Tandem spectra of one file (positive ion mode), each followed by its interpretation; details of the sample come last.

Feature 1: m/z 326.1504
m=69.070 h=11 "C5H9+"
m=72.081 h=3
m=167.061 h=6 "C11H7N2+"
m=185.071 h=100 "C11H9N2O+"
m=194.071 h=3
m=212.082 h=28 "C12H10N3O+"
m=213.066 h=57 "C12H9N2O2+"
m=224.082 h=3
m=262.134 h=6 "C17H16N3+ (loss of CH2O2 + H2O)"
m=280.145 h=71 "C17H18N3O+ (loss of CH2O2)"
m=326.150 h=9 "C18H20N3O3+ (precursor)"
Result: Likely formula C18H19N3O3 ([M+H]+, ion C18H20N3O3+). Elutes at 559 s.

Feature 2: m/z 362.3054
m=67.054 h=8 "C5H7+"
m=69.070 h=12 "C5H9+"
m=72.081 h=6 "C4H10N+"
m=81.070 h=7 "C6H9+"
m=91.054 h=5 "C7H7+"
m=95.085 h=8 "C7H11+"
m=96.995 h=5
m=107.049 h=5 "C7H7O+"
m=107.086 h=7 "C8H11+"
m=109.101 h=30 "C8H13+"
m=110.882 h=5
m=119.086 h=5 "C9H11+"
m=120.081 h=7 "C8H10N+"
m=133.101 h=9 "C10H13+"
m=137.023 h=7
m=137.046 h=8
m=137.096 h=14 "C9H13O+"
m=152.071 h=8 "C8H10NO2+"
m=154.123 h=100 "C9H16NO+"
m=155.107 h=18 "C9H15O2+"
m=161.133 h=9 "C12H17+"
m=166.086 h=12 "C9H12NO2+"
m=169.159 h=17 "C11H21O+"
m=178.161 h=6
m=196.910 h=5
m=232.172 h=5
m=248.237 h=11 "C17H30N+"
m=362.307 h=81 "C23H40NO2+ (precursor)"
Result: Composition C23H40NO2+; not identified further. Elutes at 564 s.

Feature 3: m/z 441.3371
m=81.070 h=50 "C6H9+"
m=93.070 h=34 "C7H9+"
m=95.085 h=61 "C7H11+"
m=107.085 h=64 "C8H11+"
m=109.101 h=57 "C8H13+"
m=119.086 h=44 "C9H11+"
m=121.101 h=53 "C9H13+"
m=123.117 h=40 "C9H15+"
m=129.091 h=73 "C7H13O2+"
m=133.101 h=39 "C10H13+"
m=135.117 h=42 "C10H15+"
m=145.101 h=70 "C11H13+"
m=147.117 h=59 "C11H15+"
m=159.117 h=81 "C12H15+"
m=161.133 h=49 "C12H17+"
m=173.133 h=34 "C13H17+"
m=175.149 h=36 "C13H19+"
m=187.148 h=73 "C14H19+"
m=201.164 h=39 "C15H21+"
m=208.207 h=51
m=213.164 h=69 "C16H21+"
m=215.180 h=38 "C16H23+"
m=227.180 h=41 "C17H23+"
m=241.196 h=35 "C18H25+"
m=253.196 h=78 "C19H25+"
m=255.211 h=71 "C19H27+"
m=328.229 h=61
m=441.337 h=100 "C29H45O3+ (precursor)"
Result: Composition C29H45O3+; not identified further. Elutes at 564 s.

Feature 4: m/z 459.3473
m=81.070 h=26
m=93.070 h=18
m=95.085 h=25 "C7H11+"
m=107.085 h=27 "C8H11+"
m=109.101 h=26 "C8H13+"
m=121.101 h=20 "C9H13+"
m=123.117 h=20 "C9H15+"
m=129.091 h=38
m=133.101 h=19 "C10H13+"
m=141.128 h=28
m=145.101 h=44 "C11H13+"
m=147.117 h=26 "C11H15+"
m=150.091 h=17
m=159.117 h=39 "C12H15+"
m=161.133 h=19 "C12H17+"
m=173.133 h=22 "C13H17+"
m=185.133 h=18 "C14H17+"
m=187.149 h=20 "C14H19+"
m=199.149 h=32 "C15H19+"
m=201.164 h=21 "C15H21+"
m=213.164 h=33 "C16H21+"
m=227.180 h=36 "C17H23+"
m=241.196 h=26 "C18H25+"
m=253.196 h=71 "C19H25+"
m=255.212 h=58 "C19H27+"
m=405.350 h=23
m=441.338 h=100 "C29H45O3+ (loss of H2O)"
m=459.341 h=19
Result: Level 3: related to the [M+H-2H2O]+ ion of Latimerol, CC(CCCC(CO)CO)C1CCC2C3C(O)CC4CC(O)CCC4(C)C3CC(O)C12C, with +C2H2O (+42.0106 Da). Ion formula C29H47O4+. The link is tentative. Elutes at 564 s.

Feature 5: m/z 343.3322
m=70.065 h=100 "C4H8N+"
m=87.091 h=3
m=88.075 h=28 "C4H10NO+"
m=105.102 h=2
m=296.295 h=54 "C19H38NO+ (loss of CH5NO)"
m=325.321 h=16 "C20H41N2O+ (loss of H2O)"
m=326.305 h=4
m=343.332 h=2 "C20H43N2O2+ (precursor)"
Result: Likely formula C20H42N2O2 ([M+H]+, ion C20H43N2O2+). Elutes at 565 s.

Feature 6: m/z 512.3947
m=89.059 h=60
m=95.085 h=5 "C7H11+"
m=109.101 h=5 "C8H13+"
m=123.116 h=5 "C9H15+"
m=129.091 h=8 "C7H13O2+"
m=133.085 h=42
m=145.101 h=9 "C11H13+"
m=147.117 h=5 "C11H15+"
m=149.132 h=5 "C11H17+"
m=159.117 h=7 "C12H15+"
m=161.132 h=5 "C12H17+"
m=177.112 h=9
m=199.149 h=5 "C15H19+"
m=201.164 h=5 "C15H21+"
m=213.164 h=11 "C16H21+"
m=227.179 h=8 "C17H23+"
m=241.195 h=5 "C18H25+"
m=253.195 h=20 "C19H25+"
m=255.211 h=13 "C19H27+"
m=256.169 h=9 "C17H22NO+"
m=281.228 h=5 "C21H29+"
m=283.175 h=11
m=327.201 h=26
m=381.316 h=5 "C27H41O+"
m=395.331 h=7 "C28H43O+"
m=423.325 h=9 "C29H43O2+ (loss of H11NO4)"
m=441.336 h=100 "C29H45O3+ (loss of H9NO3)"
m=459.347 h=32 "C29H47O4+ (loss of 2 H2O + NH3)"
Result: Likely formula C29H50O6 ([M+NH4]+, ion C29H54NO6+). Class: Steroids and steroid derivatives. Elutes at 565 s.

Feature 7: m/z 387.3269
m=81.069 h=92 "C6H9+"
m=93.069 h=49 "C7H9+"
m=95.085 h=100 "C7H11+"
m=105.069 h=49 "C8H9+"
m=107.085 h=85 "C8H11+"
m=109.101 h=73 "C8H13+"
m=113.096 h=44 "C7H13O+"
m=119.085 h=62 "C9H11+"
m=121.101 h=65 "C9H13+"
m=133.101 h=77 "C10H13+"
m=135.117 h=70 "C10H15+"
m=145.101 h=76 "C11H13+"
m=147.117 h=94 "C11H15+"
m=149.132 h=62 "C11H17+"
m=159.117 h=89 "C12H15+"
m=161.132 h=72 "C12H17+"
m=171.117 h=40 "C13H15+"
m=173.132 h=50 "C13H17+"
m=187.148 h=48 "C14H19+"
m=189.164 h=38 "C14H21+"
m=199.148 h=51 "C15H19+"
m=201.164 h=45 "C15H21+"
m=213.164 h=62 "C16H21+"
m=215.180 h=56 "C16H23+"
m=227.180 h=46 "C17H23+"
m=241.196 h=51 "C18H25+"
m=253.196 h=73
m=369.317 h=84
Result: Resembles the [M+H-H2O]+ spectrum of 22R-hydroxycholesterol (LMST01010086) (CC(C)CCC(O)C(C)C1CCC2C3CC=C4CC(O)CCC4(C)C3CCC12C, m/z 385.3465); the precursor differs by +O -CH2. Ion formula C26H43O2+. The formula is firmer than the structure. Elutes at 569 s.

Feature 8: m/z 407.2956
m=81.070 h=45 "C6H9+"
m=91.054 h=16 "C7H7+"
m=93.070 h=23 "C7H9+"
m=95.085 h=41 "C7H11+"
m=105.070 h=43 "C8H9+"
m=107.086 h=54 "C8H11+"
m=109.101 h=29 "C8H13+"
m=119.086 h=47 "C9H11+"
m=121.101 h=32 "C9H13+"
m=131.086 h=28 "C10H11+"
m=133.101 h=30 "C10H13+"
m=135.117 h=20 "C10H15+"
m=145.101 h=90 "C11H13+"
m=147.117 h=34 "C11H15+"
m=157.101 h=26 "C12H13+"
m=159.117 h=96 "C12H15+"
m=161.133 h=16 "C12H17+"
m=171.117 h=28 "C13H15+"
m=173.133 h=30 "C13H17+"
m=185.133 h=31 "C14H17+"
m=187.149 h=18 "C14H19+"
m=199.149 h=62 "C15H19+"
m=213.164 h=37 "C16H21+"
m=227.181 h=32
m=254.204 h=19 "C19H26+•"
m=297.186 h=24 "C20H25O2+"
m=313.219 h=17
m=407.296 h=100 "C28H39O2+ (precursor)"
Result: Formula only (level 4): ion C28H39O2+; adduct uncertain. Elutes at 569 s.

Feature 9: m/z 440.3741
m=81.070 h=7 "C6H9+"
m=95.085 h=14 "C7H11+"
m=107.085 h=6 "C8H11+"
m=109.101 h=9 "C8H13+"
m=113.096 h=10
m=119.085 h=6 "C9H11+"
m=133.101 h=8 "C10H13+"
m=135.117 h=8 "C10H15+"
m=145.101 h=7 "C11H13+"
m=147.117 h=9 "C11H15+"
m=149.132 h=7
m=159.117 h=10 "C12H15+"
m=161.132 h=9 "C12H17+"
m=163.148 h=6
m=173.132 h=7 "C13H17+"
m=189.164 h=8
m=201.164 h=9 "C15H21+"
m=213.164 h=12 "C16H21+"
m=215.180 h=10 "C16H23+"
m=227.180 h=10 "C17H23+"
m=229.195 h=6
m=241.195 h=20 "C18H25+"
m=253.195 h=30
m=255.211 h=10
m=281.226 h=6
m=351.305 h=27 "C26H39+ (loss of H11NO4)"
m=369.316 h=100 "C26H41O+ (loss of H9NO3)"
m=387.327 h=24 "C26H43O2+ (loss of 2 H2O + NH3)"
Result: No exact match. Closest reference: trihydroxycholestanoic acid, CC(CCCC(C)C1CCC2C3C(O)CC4CC(O)CCC4(C)C3CC(O)C12C)C(=O)O ([M+NH4]+ 468.3684), shifted by -27.9949 (-CO). So [M+NH4]+ of C26H46O4. Treat the relationship as a lead only. Elutes at 570 s.

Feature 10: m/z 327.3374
m=67.054 h=3
m=69.070 h=3
m=71.085 h=6 "C5H11+"
m=72.080 h=100 "C4H10N+"
m=81.070 h=7 "C6H9+"
m=83.085 h=3
m=85.101 h=3
m=89.059 h=3
m=89.107 h=2
m=95.085 h=9 "C7H11+"
m=97.101 h=2
m=109.101 h=5 "C8H13+"
m=119.085 h=4 "C9H11+"
m=123.117 h=2
m=133.101 h=7 "C10H13+"
m=140.143 h=2
m=159.116 h=3
m=171.116 h=4
m=256.262 h=2
m=310.311 h=35 "C20H40NO+ (loss of NH3)"
m=327.337 h=12 "C20H43N2O+ (precursor)"
Result: Likely formula C20H42N2O ([M+H]+, ion C20H43N2O+). Class: Fatty Acyls. Elutes at 571 s.
Chance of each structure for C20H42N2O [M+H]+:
palmitoylputrescine, CCCCCCCCCCCCCCCC(=O)NCCCCN, p=13%
none of these, p=87%

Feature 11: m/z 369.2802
m=81.070 h=57 "C6H9+"
m=93.070 h=42 "C7H9+"
m=95.085 h=63 "C7H11+"
m=105.070 h=52 "C8H9+"
m=107.085 h=55 "C8H11+"
m=109.101 h=33 "C8H13+"
m=115.075 h=58 "C6H11O2+"
m=119.085 h=46 "C9H11+"
m=121.101 h=26 "C9H13+"
m=131.085 h=31 "C10H11+"
m=133.101 h=53 "C10H13+"
m=135.117 h=28 "C10H15+"
m=145.101 h=62 "C11H13+"
m=147.117 h=45 "C11H15+"
m=157.101 h=34 "C12H13+"
m=159.117 h=76 "C12H15+"
m=161.132 h=37 "C12H17+"
m=171.117 h=26 "C13H15+"
m=173.132 h=23 "C13H17+"
m=185.132 h=40 "C14H17+"
m=199.148 h=60 "C15H19+"
m=209.132 h=37 "C16H17+"
m=211.148 h=26 "C16H19+"
m=213.164 h=66 "C16H21+"
m=227.143 h=50 "C16H19O+"
m=227.179 h=40 "C17H23+"
m=241.195 h=29 "C18H25+"
m=369.278 h=100 "C25H37O2+ (precursor)"
Result: Composition C25H37O2+; not identified further. Class: Steroids and steroid derivatives. Elutes at 573 s.

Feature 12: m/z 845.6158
m=159.116 h=2
m=209.132 h=3
m=213.163 h=3
m=227.142 h=4
m=227.180 h=2
m=241.195 h=2
m=311.258 h=37 "C19H35O3+"
m=312.262 h=25
m=319.242 h=7 "C24H31+"
m=337.252 h=12 "C24H33O+"
m=369.279 h=100 "C25H37O2+"
m=377.162 h=3
m=387.290 h=43 "C25H39O3+"
m=405.301 h=2
m=415.182 h=3
m=417.194 h=4
m=432.194 h=4
m=433.191 h=7
m=435.205 h=5
m=452.279 h=3
m=453.215 h=2
m=453.285 h=2
Result: Composition C50H85O10+; not identified further. Class: Steroids and steroid derivatives. Elutes at 573 s.
Chance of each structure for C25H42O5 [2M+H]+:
Cholic Acid, Methyl Ester, COC(=O)CCC(C)C1CCC2C3C(O)CC4CC(O)CCC4(C)C3CC(O)C12C, p=30%
none of these, p=70%

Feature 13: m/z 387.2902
m=81.070 h=44 "C6H9+"
m=93.070 h=29 "C7H9+"
m=95.085 h=54 "C7H11+"
m=105.070 h=35 "C8H9+"
m=107.085 h=43 "C8H11+"
m=109.101 h=23 "C8H13+"
m=115.075 h=51 "C6H11O2+"
m=119.085 h=37 "C9H11+"
m=121.101 h=25 "C9H13+"
m=131.085 h=25 "C10H11+"
m=133.101 h=38 "C10H13+"
m=135.116 h=21 "C10H15+"
m=145.101 h=65 "C11H13+"
m=147.117 h=34 "C11H15+"
m=157.101 h=26 "C12H13+"
m=159.117 h=63 "C12H15+"
m=161.132 h=24 "C12H17+"
m=171.117 h=25 "C13H15+"
m=173.132 h=21 "C13H17+"
m=185.132 h=32 "C14H17+"
m=199.148 h=64 "C15H19+"
m=209.132 h=46 "C16H17+"
m=213.164 h=58 "C16H21+"
m=227.143 h=60 "C16H19O+"
m=227.179 h=36 "C17H23+"
m=241.195 h=23 "C18H25+"
m=319.242 h=23 "C24H31+ (loss of CH8O3)"
m=369.279 h=100 "C25H37O2+ (loss of H2O)"
Result: Composition C25H39O3+; not identified further. Class: Steroids and steroid derivatives. Possibly an in-source product of scan 12. Elutes at 574 s.

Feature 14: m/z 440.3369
m=81.070 h=5
m=95.085 h=6
m=105.069 h=4
m=107.085 h=4
m=109.101 h=4
m=115.075 h=10 "C6H11O2+"
m=119.085 h=4
m=133.101 h=4
m=145.101 h=7
m=147.116 h=4
m=159.116 h=10 "C12H15+"
m=161.132 h=5
m=173.132 h=3
m=185.132 h=4
m=199.148 h=10 "C15H19+"
m=201.164 h=4
m=209.132 h=9 "C16H17+"
m=213.164 h=14 "C16H21+"
m=215.179 h=3
m=227.143 h=15
m=227.179 h=8
m=241.195 h=5 "C18H25+"
m=259.169 h=3
m=281.148 h=6
m=319.242 h=13
m=337.253 h=19 "C24H33O+"
m=369.279 h=100 "C25H37O2+ (loss of H9NO3)"
m=387.290 h=22 "C25H39O3+ (loss of 2 H2O + NH3)"
Result: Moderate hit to Cholic Acid, Methyl Ester, COC(=O)CCC(C)C1CCC2C3C(O)CC4CC(O)CCC4(C)C3CC(O)C12C; C25H42O5 as [M+NH4]+. The formula is firmer than the structure. Class: Lipids and lipid-like molecules > Steroids and steroid derivatives. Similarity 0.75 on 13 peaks. Elutes at 574 s.

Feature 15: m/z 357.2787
m=67.054 h=48 "C5H7+"
m=81.070 h=100 "C6H9+"
m=82.073 h=32
m=93.070 h=54 "C7H9+"
m=95.085 h=98 "C7H11+"
m=96.089 h=40
m=105.070 h=40 "C8H9+"
m=107.085 h=61 "C8H11+"
m=108.088 h=36
m=109.101 h=85 "C8H13+"
m=110.104 h=55
m=119.085 h=43 "C9H11+"
m=121.101 h=59 "C9H13+"
m=122.104 h=31
m=133.101 h=56 "C10H13+"
m=134.104 h=36
m=135.116 h=71 "C10H15+"
m=136.120 h=53
m=147.116 h=58 "C11H15+"
m=148.120 h=50
m=149.132 h=53 "C11H17+"
m=150.135 h=43
m=161.132 h=48 "C12H17+"
m=162.135 h=51
m=176.151 h=33
m=216.183 h=51
m=248.173 h=54
m=262.188 h=32
Result: Composition C24H37O2+; not identified further. Elutes at 574 s.

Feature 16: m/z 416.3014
m=69.070 h=2
m=71.049 h=3
m=76.039 h=7 "C2H6NO2+"
m=81.033 h=2
m=81.070 h=3
m=83.085 h=2
m=84.044 h=14 "C4H6NO+"
m=95.085 h=3
m=96.044 h=33 "C5H6NO+"
m=97.028 h=3
m=97.101 h=2
m=98.060 h=5 "C5H8NO+"
m=99.044 h=4
m=108.044 h=2
m=109.028 h=5 "C6H5O2+"
m=109.101 h=2
m=121.101 h=3
m=126.055 h=31 "C6H8NO2+"
m=135.117 h=3
m=144.065 h=100 "C6H10NO3+"
m=149.132 h=3
m=162.076 h=4
m=320.259 h=2
m=323.273 h=3
m=332.259 h=4
m=341.284 h=2
m=350.269 h=12 "C21H36NO3+ (loss of CH6O3)"
m=398.291 h=2
Result: Best ion formula, uncertain: C22H42NO6+. Elutes at 575 s.

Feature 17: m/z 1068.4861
m=155.071 h=100 "C8H11O3+"
m=173.081 h=11 "C8H13O4+"
m=241.109 h=21
m=259.119 h=22 "C15H17NO3+•"
m=270.202 h=5
m=327.142 h=6
m=345.155 h=24 "C16H25O8+"
m=431.194 h=14 "C23H29NO7+•"
m=517.233 h=6
m=537.488 h=8
m=593.244 h=9 "C26H41O15+"
m=679.277 h=6
m=805.494 h=8 "C41H73O15+"
m=1046.784 h=8
Result: Composition C48H78NO25+; not identified further. Class: Carboxylic acids and derivatives. Elutes at 577 s.

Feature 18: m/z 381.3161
m=67.054 h=29 "C5H7+"
m=69.070 h=25 "C5H9+"
m=81.070 h=44 "C6H9+"
m=93.070 h=33 "C7H9+"
m=95.086 h=51 "C7H11+"
m=105.070 h=25 "C8H9+"
m=107.086 h=44 "C8H11+"
m=109.101 h=100 "C8H13+"
m=119.086 h=23 "C9H11+"
m=121.101 h=30 "C9H13+"
m=133.101 h=25 "C10H13+"
m=135.117 h=27 "C10H15+"
m=145.101 h=35 "C11H13+"
m=147.117 h=27 "C11H15+"
m=149.133 h=24 "C11H17+"
m=157.102 h=20 "C12H13+"
m=159.117 h=36 "C12H15+"
m=161.133 h=25 "C12H17+"
m=171.117 h=22 "C13H15+"
m=199.149 h=26 "C15H19+"
m=201.164 h=21 "C15H21+"
m=213.164 h=24 "C16H21+"
m=227.180 h=26 "C17H23+"
m=251.180 h=21 "C19H23+"
m=253.196 h=42 "C19H25+"
m=255.212 h=29 "C19H27+"
m=363.306 h=48 "C27H39+ (loss of H2O)"
m=381.318 h=44 "C27H41O+ (precursor)"
Result: Composition C27H41O+; not identified further. Class: Steroids and steroid derivatives. Elutes at 577 s.

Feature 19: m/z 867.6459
m=323.274 h=18 "C24H35+"
m=341.284 h=20 "C24H37O+"
m=416.316 h=100 "C26H42NO3+"
m=434.327 h=3
Result: Composition C52H87N2O8+; not identified further. Class: Steroids and steroid derivatives. Elutes at 578 s.

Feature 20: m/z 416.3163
m=67.054 h=15 "C5H7+"
m=76.039 h=100 "C2H6NO2+"
m=77.043 h=17
m=81.070 h=27 "C6H9+"
m=85.065 h=16 "C5H9O+"
m=93.070 h=13 "C7H9+"
m=95.086 h=31 "C7H11+"
m=96.044 h=36 "C5H6NO+"
m=96.089 h=14
m=107.086 h=21 "C8H11+"
m=109.101 h=30 "C8H13+"
m=110.105 h=13
m=121.101 h=18 "C9H13+"
m=126.055 h=24 "C6H8NO2+"
m=133.101 h=13 "C10H13+"
m=135.117 h=20 "C10H15+"
m=136.120 h=18
m=144.066 h=75 "C6H10NO3+"
m=145.069 h=34
m=145.101 h=14 "C11H13+"
m=146.071 h=22
m=147.117 h=13 "C11H15+"
m=149.133 h=16 "C11H17+"
m=159.117 h=13 "C12H15+"
m=325.282 h=34
m=343.292 h=26
m=364.309 h=13
m=382.322 h=15
Result: Composition C26H42NO3+; not identified further. Elutes at 578 s.

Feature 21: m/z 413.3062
m=81.070 h=20
m=93.070 h=21
m=95.085 h=46 "C7H11+"
m=105.070 h=21 "C8H9+"
m=107.085 h=28 "C8H11+"
m=109.101 h=21 "C8H13+"
m=119.086 h=22 "C9H11+"
m=121.101 h=22 "C9H13+"
m=131.086 h=14 "C10H11+"
m=133.101 h=21 "C10H13+"
m=135.117 h=23 "C10H15+"
m=145.101 h=50 "C11H13+"
m=147.117 h=26 "C11H15+"
m=157.101 h=15 "C12H13+"
m=159.117 h=44 "C12H15+"
m=161.132 h=19 "C12H17+"
m=171.117 h=18 "C13H15+"
m=173.133 h=24 "C13H17+"
m=185.133 h=17 "C14H17+"
m=187.148 h=16 "C14H19+"
m=199.148 h=26 "C15H19+"
m=201.164 h=18 "C15H21+"
m=213.164 h=37 "C16H21+"
m=215.180 h=13 "C16H23+"
m=227.180 h=33 "C17H23+"
m=241.195 h=21 "C18H25+"
m=255.211 h=19 "C19H27+"
m=395.295 h=100 "C27H39O2+ (loss of H2O)"
Result: Level 3: related to the [M+H-2H2O]+ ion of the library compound, CC(CCCC(CO)C(=O)O)C1CCC2C3C(O)CC4CC(O)CCC4(C)C3CC(O)C12C, with -H2O (-18.0106 Da). Ion formula C27H41O3+. The scaffold is a hypothesis. Elutes at 579 s.

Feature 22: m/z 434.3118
m=71.049 h=2
m=84.044 h=32 "C4H6NO+"
m=96.044 h=27 "C5H6NO+"
m=97.029 h=2
m=98.060 h=4 "C5H8NO+"
m=99.044 h=3
m=108.045 h=3
m=109.029 h=5 "C6H5O2+"
m=126.055 h=32 "C6H8NO2+"
m=144.066 h=100 "C6H10NO3+"
m=162.076 h=2
m=320.259 h=8 "C20H34NO2+"
m=332.259 h=4
m=338.270 h=6 "C20H36NO3+ (loss of C2H8O4)"
m=350.270 h=16 "C21H36NO3+ (loss of CH8O4)"
m=380.281 h=2
m=398.291 h=5 "C22H40NO5+ (loss of 2 H2O)"
m=416.302 h=5 "C22H42NO6+ (loss of H2O)"
Result: Likely formula C22H43NO7 ([M+H]+, ion C22H44NO7+). Class: Organooxygen compounds. Elutes at 579 s.
Chance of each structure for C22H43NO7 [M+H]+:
CCCCCCCCCCCCCC(O)CC(=O)NC1C(O)OC(CO)C(O)C1O (in silico), p=8%
CCCCCCCCCCCCCC(O)CC(=O)NC(C=O)C(O)C(O)C(O)CO (in silico), p=7%
none of these, p=85%

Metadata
Species: Burkholderia
Mass spectrometer: Orbitrap ID-X
This injection: method: Orbitrap ID-X LC-MS/MS; extract: butanol; medium: 2S4G
Data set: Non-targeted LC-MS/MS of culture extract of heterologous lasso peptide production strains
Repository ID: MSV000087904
